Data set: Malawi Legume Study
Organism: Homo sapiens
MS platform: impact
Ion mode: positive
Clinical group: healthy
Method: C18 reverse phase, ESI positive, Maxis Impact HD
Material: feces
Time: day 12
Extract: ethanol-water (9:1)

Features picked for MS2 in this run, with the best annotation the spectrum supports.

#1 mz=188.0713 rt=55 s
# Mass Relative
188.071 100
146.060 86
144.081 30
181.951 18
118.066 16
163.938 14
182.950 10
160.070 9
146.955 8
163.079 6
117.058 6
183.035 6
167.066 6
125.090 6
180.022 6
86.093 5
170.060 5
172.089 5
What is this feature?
Composition C11H10NO2+; not identified further.
Peaks: 118.066: C8H8N+ (loss of C3H2O2); 144.081: C10H10N+ (loss of CO2); 146.060: C9H8NO+ (loss of C2H2O); 170.060: C11H8NO+ (loss of H2O); 188.071: precursor

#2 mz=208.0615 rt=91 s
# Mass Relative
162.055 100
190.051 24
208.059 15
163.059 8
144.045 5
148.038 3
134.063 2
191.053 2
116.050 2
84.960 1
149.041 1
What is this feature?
C10H10NO4+; most likely C10H9NO4 as [M+H]+. No structure assigned.
Peaks: 144.045: C9H6NO+ (loss of CH2O2 + H2O); 162.055: C9H8NO2+ (loss of CH2O2); 190.051: C10H8NO3+ (loss of H2O); 208.059: precursor
Chance of each structure for C10H9NO4 [M+H]+: 2-(6-hydroxy-2-oxo-1,3-dihydroindol-3-yl)acetic acid, O=C(O)CC1C(=O)Nc2cc(O)ccc21 8%; 2-(7-hydroxy-2-oxo-1,3-dihydroindol-3-yl)acetic acid, O=C(O)CC1C(=O)Nc2c(O)cccc21 7%; 2-(5-hydroxy-2-oxo-1,3-dihydroindol-3-yl)acetic acid, O=C(O)CC1C(=O)Nc2ccc(O)cc21 (in silico) 5%; other 80%

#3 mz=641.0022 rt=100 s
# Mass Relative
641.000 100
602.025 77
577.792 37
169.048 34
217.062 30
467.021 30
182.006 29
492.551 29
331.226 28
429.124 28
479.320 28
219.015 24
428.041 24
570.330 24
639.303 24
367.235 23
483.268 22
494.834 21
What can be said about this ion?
Not annotated.

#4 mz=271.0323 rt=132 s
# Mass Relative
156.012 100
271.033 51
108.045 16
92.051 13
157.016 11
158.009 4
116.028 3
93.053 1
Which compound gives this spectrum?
Level 2: sulfamethizole | C9H10N4O2S2 | [M+H]+ | Cc1nnc(NS(=O)(=O)c2ccc(N)cc2)s1.
Peaks: 92.051: C6H6N+ (piece *c1ccc(N)cc1); 108.045: C6H6NO+; 116.028: C3H6N3S+; 156.012: C6H6NO2S+ (piece *S(=O)(=O)c1ccc(N)cc1); 158.009: C6H8NS2+; 271.033: precursor

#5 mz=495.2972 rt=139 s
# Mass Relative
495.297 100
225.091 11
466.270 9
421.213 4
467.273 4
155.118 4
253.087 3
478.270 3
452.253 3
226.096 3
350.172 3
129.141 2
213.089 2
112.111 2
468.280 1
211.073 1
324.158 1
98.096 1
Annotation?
C28H39N4O4+; most likely C28H38N4O4 as [M+H]+. No structure assigned.
Peaks: 98.096: C6H12N+; 155.118: C8H15N2O+; 211.073: C9H11N2O4+; 225.091: C15H13O2+; 253.087: C16H13O3+; 421.213: C25H29N2O4+ (loss of C3H10N2); 452.253: C26H34N3O4+ (loss of C2H5N); 466.270: C27H36N3O4+ (loss of CH3N); 478.270: C28H36N3O4+ (loss of NH3); 495.297: precursor
Chance of each structure for C28H38N4O4 [M+H]+: O=C1CC2NCCCNCCCCN(CCCN1)C(=O)CCc1ccc(O)c(c1)Oc1ccc2cc1 (in silico) 8%; O=C1CC2NCCCNCCCCN(CCCN1)C(=O)C(Cc1ccc(O)cc1)c1cc2ccc1O (in silico) 3%; other 89%

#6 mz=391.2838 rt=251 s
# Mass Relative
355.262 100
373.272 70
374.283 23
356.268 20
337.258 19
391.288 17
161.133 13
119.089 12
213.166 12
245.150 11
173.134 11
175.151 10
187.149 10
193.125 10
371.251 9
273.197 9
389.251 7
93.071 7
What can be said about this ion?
Composition C24H39O4+; not identified further. Likely class: Steroids and steroid derivatives.
Peaks: 93.071: C7H9+; 161.133: C12H17+; 173.134: C13H17+; 187.149: C14H19+; 355.262: C24H35O2+ (loss of 2 H2O); 373.272: C24H37O3+ (loss of H2O); 391.288: precursor

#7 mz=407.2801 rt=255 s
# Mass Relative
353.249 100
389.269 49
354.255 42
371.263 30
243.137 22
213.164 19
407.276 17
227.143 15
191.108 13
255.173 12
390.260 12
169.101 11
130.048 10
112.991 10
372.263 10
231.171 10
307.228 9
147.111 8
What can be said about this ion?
Composition C24H39O5+; not identified further.
Peaks: 169.101: C13H13+; 191.108: C12H15O2+; 213.164: C16H21+; 307.228: C19H31O3+; 353.249: C24H33O2+ (loss of 3 H2O); 389.269: C24H37O4+ (loss of H2O); 407.276: precursor

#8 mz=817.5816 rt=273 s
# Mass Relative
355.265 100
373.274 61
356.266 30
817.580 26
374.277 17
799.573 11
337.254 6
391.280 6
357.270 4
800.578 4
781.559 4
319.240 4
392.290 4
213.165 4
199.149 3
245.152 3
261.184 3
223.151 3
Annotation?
Composition C48H81O10+; not identified further. Likely class: Steroids and steroid derivatives.
Peaks: 319.240: C24H31+; 337.254: C24H33O+; 355.265: C24H35O2+; 373.274: C24H37O3+; 781.559: C48H77O8+ (loss of 2 H2O); 799.573: C48H79O9+ (loss of H2O); 817.580: precursor

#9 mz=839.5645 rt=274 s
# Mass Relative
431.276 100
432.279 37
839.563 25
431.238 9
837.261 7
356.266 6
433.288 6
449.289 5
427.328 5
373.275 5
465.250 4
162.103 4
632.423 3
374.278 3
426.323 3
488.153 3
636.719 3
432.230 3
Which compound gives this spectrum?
Composition C48H80NaO10+; not identified further. Likely class: Steroids and steroid derivatives.
Peaks: 373.275: C24H37O3+; 839.563: precursor

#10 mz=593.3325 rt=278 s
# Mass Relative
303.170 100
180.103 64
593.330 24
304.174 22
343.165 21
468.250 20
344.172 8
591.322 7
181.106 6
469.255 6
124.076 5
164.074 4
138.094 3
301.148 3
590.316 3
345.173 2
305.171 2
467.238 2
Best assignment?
C33H45N4O6+; most likely C33H44N4O6 as [M+H]+. No structure assigned. Likely class: Tetrapyrroles and derivatives.
Peaks: 124.076: C7H10NO+; 180.103: C10H14NO2+; 303.170: C17H23N2O3+; 343.165: C19H23N2O4+; 593.330: precursor
Chance of each structure for C33H44N4O6 [M+H]+: Urobilinogen, CCC1=C(C)C(Cc2[nH]c(Cc3[nH]c(CC4NC(=O)C(C)=C4CC)c(C)c3CCC(=O)O)c(CCC(=O)O)c2C)NC1=O 47%; CCC1=C(C)C(Cc2[nH]c(Cc3[nH]c(CC4NC(=O)C(CC)=C4C)c(C)c3CCC(=O)O)c(CCC(=O)O)c2C)NC1=O 14%; other 39%

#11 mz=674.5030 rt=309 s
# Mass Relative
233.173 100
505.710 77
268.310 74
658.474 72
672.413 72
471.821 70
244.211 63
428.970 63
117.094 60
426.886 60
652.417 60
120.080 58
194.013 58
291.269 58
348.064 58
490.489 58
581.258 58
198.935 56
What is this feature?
Unknown.

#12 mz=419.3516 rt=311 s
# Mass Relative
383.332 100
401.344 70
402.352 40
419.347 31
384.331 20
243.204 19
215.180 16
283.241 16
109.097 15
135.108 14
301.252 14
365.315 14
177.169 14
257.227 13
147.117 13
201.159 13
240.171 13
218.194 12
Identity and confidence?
Composition C27H47O3+; not identified further.
Peaks: 147.117: C11H15+; 215.180: C16H23+; 257.227: C19H29+; 301.252: C21H33O+; 383.332: C27H43O+ (loss of 2 H2O); 401.344: C27H45O2+ (loss of H2O)

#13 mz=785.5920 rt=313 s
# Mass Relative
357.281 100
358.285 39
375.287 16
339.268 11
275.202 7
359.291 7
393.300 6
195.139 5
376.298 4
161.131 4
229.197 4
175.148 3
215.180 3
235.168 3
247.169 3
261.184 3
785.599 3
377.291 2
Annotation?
Composition C48H81O8+; not identified further. Likely class: Steroids and steroid derivatives.
Peaks: 195.139: C12H19O2+; 275.202: C18H27O2+; 339.268: C24H35O+; 357.281: C24H37O2+; 375.287: C24H39O3+; 393.300: C24H41O4+; 785.599: precursor
Chance of each structure for C24H40O4 [2M+H]+: ChenoDeoxyCholic acid, CC(CCC(=O)O)C1CCC2C3C(O)CC4CC(O)CCC4(C)C3CCC12C 30%; Hyodeoxycholic acid, CC(CCC(=O)O)C1CCC2C3CC(O)C4CC(O)CCC4(C)C3CCC12C 6%; other 64%

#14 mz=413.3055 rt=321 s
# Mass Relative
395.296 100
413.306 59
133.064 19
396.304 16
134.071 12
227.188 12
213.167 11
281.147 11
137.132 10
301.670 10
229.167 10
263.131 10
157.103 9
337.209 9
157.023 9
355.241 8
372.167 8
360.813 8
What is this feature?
Composition C27H41O3+; not identified further.
Peaks: 133.064: C9H9O+; 137.132: C10H17+; 395.296: C27H39O2+ (loss of H2O); 413.306: precursor

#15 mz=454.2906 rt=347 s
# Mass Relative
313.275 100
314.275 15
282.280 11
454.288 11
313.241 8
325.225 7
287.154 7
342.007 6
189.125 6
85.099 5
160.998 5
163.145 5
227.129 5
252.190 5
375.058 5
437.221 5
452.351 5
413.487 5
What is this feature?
lysophosphatidylethanolamine; LPE 16:0; C21H44NO7P; [M+H]+.
Peaks: 227.129: C12H19O4+; 282.280: C18H36NO+; 313.275: C19H37O3+; 454.288: precursor

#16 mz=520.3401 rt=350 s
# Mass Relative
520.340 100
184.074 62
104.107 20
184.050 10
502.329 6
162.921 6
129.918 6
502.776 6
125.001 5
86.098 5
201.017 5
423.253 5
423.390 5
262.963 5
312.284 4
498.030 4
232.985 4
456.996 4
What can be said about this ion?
[M+H]+ of LPC 18:2, C26H50NO7P (rule-based lipid annotation).
Peaks: 104.107: C5H14NO+; 125.001: C2H6O4P+; 184.074: C5H15NO4P+; 423.253: C20H40O7P+ (loss of C6H11N); 502.329: C26H49NO6P+ (loss of H2O); 520.340: precursor

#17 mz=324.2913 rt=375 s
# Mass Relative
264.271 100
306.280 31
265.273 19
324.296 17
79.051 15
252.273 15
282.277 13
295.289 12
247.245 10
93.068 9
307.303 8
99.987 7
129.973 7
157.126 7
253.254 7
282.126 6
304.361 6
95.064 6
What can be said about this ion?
Composition C20H38NO2+; not identified further.
Peaks: 253.254: C17H33O+ (loss of C3H5NO); 264.271: C18H34N+ (loss of C2H4O2); 282.277: C18H36NO+ (loss of C2H2O); 306.280: C20H36NO+ (loss of H2O)

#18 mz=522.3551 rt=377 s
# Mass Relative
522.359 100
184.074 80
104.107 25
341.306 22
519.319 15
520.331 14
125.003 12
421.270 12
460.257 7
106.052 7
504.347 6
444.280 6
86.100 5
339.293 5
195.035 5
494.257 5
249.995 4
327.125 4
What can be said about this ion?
[M+H]+ of LPC 18:1, C26H52NO7P (rule-based lipid annotation). The chain is known only by its carbons and double bonds.
Peaks: 104.107: C5H14NO+; 184.074: C5H15NO4P+; 341.306: C21H41O3+; 421.270: C21H42O6P+; 504.347: C26H51NO6P+ (loss of H2O); 522.359: precursor

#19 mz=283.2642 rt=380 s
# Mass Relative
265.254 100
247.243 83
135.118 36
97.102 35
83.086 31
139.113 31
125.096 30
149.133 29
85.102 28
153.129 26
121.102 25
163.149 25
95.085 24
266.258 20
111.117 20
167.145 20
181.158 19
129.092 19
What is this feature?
Composition C18H35O2+; not identified further.
Peaks: 83.086: C6H11+; 85.102: C6H13+; 95.085: C7H11+; 97.102: C7H13+; 111.117: C8H15+; 121.102: C9H13+; 125.096: C8H13O+; 129.092: C7H13O2+; 135.118: C10H15+; 149.133: C11H17+; 153.129: C10H17O+; 181.158: C12H21O+; 247.243: C18H31+ (loss of 2 H2O); 265.254: C18H33O+ (loss of H2O)

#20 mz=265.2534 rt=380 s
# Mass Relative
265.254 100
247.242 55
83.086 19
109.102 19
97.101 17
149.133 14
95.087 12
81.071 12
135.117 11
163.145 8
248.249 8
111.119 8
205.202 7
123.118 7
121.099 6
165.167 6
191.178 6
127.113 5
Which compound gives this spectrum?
Composition C18H33O+; not identified further.
Peaks: 83.086: C6H11+; 97.101: C7H13+; 109.102: C8H13+; 123.118: C9H15+; 135.117: C10H15+; 149.133: C11H17+; 191.178: C14H23+ (loss of C4H10O); 247.242: C18H31+ (loss of H2O); 265.254: precursor

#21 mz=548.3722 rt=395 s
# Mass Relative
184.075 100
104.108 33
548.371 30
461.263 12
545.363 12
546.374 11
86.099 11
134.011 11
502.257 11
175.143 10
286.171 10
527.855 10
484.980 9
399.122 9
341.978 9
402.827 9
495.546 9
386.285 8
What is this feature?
lysophosphatidylcholine; LPC 20:2; C28H54NO7P; [M+H]+. The chain is known only by its carbons and double bonds.
Peaks: 104.108: C5H14NO+; 184.075: C12H10NO+; 386.285: C21H41NO3P+; 461.263: C23H42O7P+ (loss of C5H13N); 548.371: precursor

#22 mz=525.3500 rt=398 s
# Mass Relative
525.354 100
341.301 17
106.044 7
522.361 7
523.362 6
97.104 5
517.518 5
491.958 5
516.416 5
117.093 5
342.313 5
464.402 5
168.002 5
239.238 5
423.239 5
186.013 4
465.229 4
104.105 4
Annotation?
No annotation.

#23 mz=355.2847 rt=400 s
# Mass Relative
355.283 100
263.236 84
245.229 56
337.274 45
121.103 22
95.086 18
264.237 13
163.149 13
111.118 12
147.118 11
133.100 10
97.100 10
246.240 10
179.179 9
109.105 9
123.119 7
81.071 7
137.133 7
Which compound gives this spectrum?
C21H39O4+; most likely C21H38O4 as [M+H]+. No structure assigned. Likely class: Fatty Acyls.
Peaks: 95.086: C7H11+; 111.118: C8H15+; 137.133: C10H17+; 147.118: C11H15+; 163.149: C12H19+; 179.179: C13H23+; 263.236: C18H31O+ (loss of C3H8O3); 337.274: C21H37O3+ (loss of H2O); 355.283: precursor

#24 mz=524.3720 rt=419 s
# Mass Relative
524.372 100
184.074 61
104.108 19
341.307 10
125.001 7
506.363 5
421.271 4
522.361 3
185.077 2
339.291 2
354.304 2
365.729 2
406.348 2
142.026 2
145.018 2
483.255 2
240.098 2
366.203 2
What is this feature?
lysophosphatidylcholine; LPC 18:0; C26H54NO7P; [M+H]+. The spectrum gives chain length, not branching or attachment site.
Peaks: 104.108: C5H14NO+; 184.074: C5H15NO4P+; 341.307: C21H41O3+; 421.271: C21H42O6P+; 506.363: C26H53NO6P+ (loss of H2O); 524.372: precursor

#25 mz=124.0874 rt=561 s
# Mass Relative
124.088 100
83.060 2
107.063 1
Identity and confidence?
Composition C6H10N3+; not identified further.
Peaks: 83.060: C4H7N2+ (loss of C2H3N); 124.088: precursor

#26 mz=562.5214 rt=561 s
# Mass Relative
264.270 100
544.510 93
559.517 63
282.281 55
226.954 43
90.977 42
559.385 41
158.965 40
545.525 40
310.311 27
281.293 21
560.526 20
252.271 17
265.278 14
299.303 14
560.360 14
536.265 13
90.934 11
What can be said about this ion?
ceramide; Cer 18:1;O2/18:2; C36H67NO3; [M+H]+. Double-bond positions are not determined.
Peaks: 264.270: C18H34N+; 282.281: C18H36NO+; 310.311: C20H40NO+; 544.510: C36H66NO2+ (loss of H2O)

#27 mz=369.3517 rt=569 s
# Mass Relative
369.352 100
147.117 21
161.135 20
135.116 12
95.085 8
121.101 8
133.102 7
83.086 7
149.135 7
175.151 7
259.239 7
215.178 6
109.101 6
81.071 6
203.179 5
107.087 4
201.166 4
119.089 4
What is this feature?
Composition C27H45+; not identified further. Likely class: Steroids and steroid derivatives.
Peaks: 83.086: C6H11+; 95.085: C7H11+; 109.101: C8H13+; 121.101: C9H13+; 133.102: C10H13+; 135.116: C10H15+; 147.117: C11H15+; 203.179: C15H23+; 215.178: C16H23+; 369.352: precursor
Chance of each structure: CC(C)CCCC(C)C1CCC2C3C=CC4=CCCCC4(C)C3CCC12C as [M+H]+ 7%; CCC(CC)CCC(C)C1CCC2C1CCC1C2CC=C2CC(O)CCC21C as [M+H-H2O]+ 4%; CC(C)CCCC(C)C1CCC2C3C(O)CC4=CCCCC4(C)C3CCC12C as [M+H-H2O]+ 4%; other 85%

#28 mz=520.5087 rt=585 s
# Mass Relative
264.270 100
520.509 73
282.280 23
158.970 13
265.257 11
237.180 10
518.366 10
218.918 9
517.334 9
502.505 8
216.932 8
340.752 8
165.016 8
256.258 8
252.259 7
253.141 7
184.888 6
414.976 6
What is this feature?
Composition C34H66NO2+; not identified further. Likely class: Sphingolipids.
Peaks: 264.270: C18H34N+; 282.280: C18H36NO+; 520.509: precursor

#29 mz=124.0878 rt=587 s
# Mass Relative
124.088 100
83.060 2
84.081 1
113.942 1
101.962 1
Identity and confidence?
Composition C6H10N3+; not identified further.
Peaks: 83.060: C4H7N2+ (loss of C2H3N); 84.081: C5H10N+ (loss of CN2); 124.088: precursor

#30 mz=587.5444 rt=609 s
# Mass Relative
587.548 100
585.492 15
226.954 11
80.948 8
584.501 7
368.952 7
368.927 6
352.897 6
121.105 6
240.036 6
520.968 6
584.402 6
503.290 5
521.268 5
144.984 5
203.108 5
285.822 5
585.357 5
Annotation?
Unknown.

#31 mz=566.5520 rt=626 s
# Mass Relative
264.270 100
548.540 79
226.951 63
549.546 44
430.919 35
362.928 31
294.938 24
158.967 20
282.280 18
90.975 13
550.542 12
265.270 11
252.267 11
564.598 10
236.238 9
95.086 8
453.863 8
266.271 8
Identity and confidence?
Head-group and chain ions give ceramide: Cer 18:1;O2/18:0, C36H71NO3, [M+H]+.
Peaks: 95.086: C7H11+; 236.238: C16H30N+; 252.267: C17H34N+; 264.270: C18H34N+; 282.280: C18H36NO+; 548.540: C36H70NO2+ (loss of H2O)
